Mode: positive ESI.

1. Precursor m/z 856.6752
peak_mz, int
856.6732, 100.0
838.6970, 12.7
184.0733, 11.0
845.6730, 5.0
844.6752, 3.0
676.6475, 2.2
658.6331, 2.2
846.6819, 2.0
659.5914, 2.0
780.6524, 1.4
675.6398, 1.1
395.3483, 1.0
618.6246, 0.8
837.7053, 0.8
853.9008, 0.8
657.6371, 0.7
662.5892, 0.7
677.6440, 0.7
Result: The ion is best explained as C49H95NO8P+. Retention time: 8.2 min.
Peaks:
- m/z 184.0733 C5H15NO4P+
- m/z 657.6371 C41H85O5+
- m/z 658.6331 C40H84NO5+
- m/z 677.6440 C44H85O4+
- m/z 856.6732 precursor

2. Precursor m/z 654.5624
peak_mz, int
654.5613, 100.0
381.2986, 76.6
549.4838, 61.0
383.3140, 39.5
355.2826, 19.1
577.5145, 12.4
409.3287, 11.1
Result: Level 3: TG 36:1 | C39H72O6 | [M+NH4]+. Retention time: 8.5 min.
Peaks:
- m/z 355.2826 C21H39O4+
- m/z 381.2986 C23H41O4+
- m/z 383.3140 C23H43O4+
- m/z 409.3287 C25H45O4+
- m/z 549.4838 C35H65O4+
- m/z 654.5613 precursor

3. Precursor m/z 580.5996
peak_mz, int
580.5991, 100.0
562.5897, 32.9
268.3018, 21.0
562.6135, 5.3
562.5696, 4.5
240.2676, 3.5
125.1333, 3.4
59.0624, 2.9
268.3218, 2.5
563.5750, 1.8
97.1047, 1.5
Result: C38H78NO2+; most likely C38H77NO2 as [M+H]+. No structure assigned. Retention time: 8.6 min.
Candidates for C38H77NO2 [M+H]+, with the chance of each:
- N-(1-hydroxyoctadecan-2-yl)icosanamide, CCCCCCCCCCCCCCCCCCCC(=O)NC(CO)CCCCCCCCCCCCCCCC, p=46%
- N-[(2S,3R)-3-hydroxyoctadecan-2-yl]icosanamide, CCCCCCCCCCCCCCCCCCCC(=O)NC(C)C(O)CCCCCCCCCCCCCCC, p=9%
- none of these, p=45%
Peaks:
- m/z 125.1333 C9H17+
- m/z 240.2676 C16H34N+
- m/z 562.5897 C38H76NO+ (H2O lost)
- m/z 580.5991 precursor

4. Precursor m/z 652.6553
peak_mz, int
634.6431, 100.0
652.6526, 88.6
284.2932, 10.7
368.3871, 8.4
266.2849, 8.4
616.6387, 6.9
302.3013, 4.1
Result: Ion C42H86NO3+; neutral C42H85NO3, RDBE 1; structure open. Retention time: 8.6 min.
Peaks:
- m/z 266.2849 C18H36N+
- m/z 284.2932 C18H38NO+
- m/z 368.3871 C24H50NO+
- m/z 616.6387 C42H82NO+ (2 H2O lost)
- m/z 652.6526 precursor

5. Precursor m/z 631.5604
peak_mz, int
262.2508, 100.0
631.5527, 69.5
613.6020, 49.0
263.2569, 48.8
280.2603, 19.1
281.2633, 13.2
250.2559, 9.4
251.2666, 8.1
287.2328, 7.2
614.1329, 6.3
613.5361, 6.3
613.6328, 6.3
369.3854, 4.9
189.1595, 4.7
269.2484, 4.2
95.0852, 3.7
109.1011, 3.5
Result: Not annotated. Retention time: 8.6 min.

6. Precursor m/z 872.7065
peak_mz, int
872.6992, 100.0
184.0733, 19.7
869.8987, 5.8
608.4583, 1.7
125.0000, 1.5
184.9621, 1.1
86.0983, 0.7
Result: Level 3: PC 42:1 | C50H98NO8P | [M+H]+. Retention time: 8.7 min.
Peaks:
- m/z 125.0000 C2H6O4P+
- m/z 184.0733 C5H15NO4P+
- m/z 872.6992 precursor

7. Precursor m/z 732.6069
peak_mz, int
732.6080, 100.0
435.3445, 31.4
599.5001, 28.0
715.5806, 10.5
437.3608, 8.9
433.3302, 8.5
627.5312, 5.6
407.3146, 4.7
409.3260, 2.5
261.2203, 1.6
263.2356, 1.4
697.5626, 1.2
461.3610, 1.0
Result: [M+NH4]+ of TG 42:4, C45H78O6 (rule-based lipid annotation). Sum composition; the individual chains are not resolved. Retention time: 8.8 min.
Peaks:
- m/z 261.2203 C18H29O+
- m/z 263.2356 C18H31O+
- m/z 407.3146 C25H43O4+
- m/z 433.3302 C27H45O4+
- m/z 435.3445 C27H47O4+
- m/z 437.3608 C27H49O4+
- m/z 599.5001 C39H67O4+
- m/z 627.5312 C41H71O4+
- m/z 732.6080 precursor

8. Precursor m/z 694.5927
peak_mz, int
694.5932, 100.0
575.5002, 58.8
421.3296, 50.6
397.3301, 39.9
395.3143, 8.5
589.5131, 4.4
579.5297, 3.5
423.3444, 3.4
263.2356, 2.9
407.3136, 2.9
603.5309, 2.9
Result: C42H80NO6+; most likely C42H76O6 as [M+NH4]+. No structure assigned. Class: Glycerolipids. Retention time: 8.8 min.
Peaks:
- m/z 263.2356 C18H31O+
- m/z 395.3143 C24H43O4+
- m/z 397.3301 C24H45O4+
- m/z 407.3136 C25H43O4+
- m/z 421.3296 C26H45O4+
- m/z 423.3444 C26H47O4+
- m/z 575.5002 C37H67O4+
- m/z 603.5309 C39H71O4+ (C3H9NO2 lost)
- m/z 694.5932 precursor

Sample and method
Run type: pooled QC
Method: positive ion mode
Project: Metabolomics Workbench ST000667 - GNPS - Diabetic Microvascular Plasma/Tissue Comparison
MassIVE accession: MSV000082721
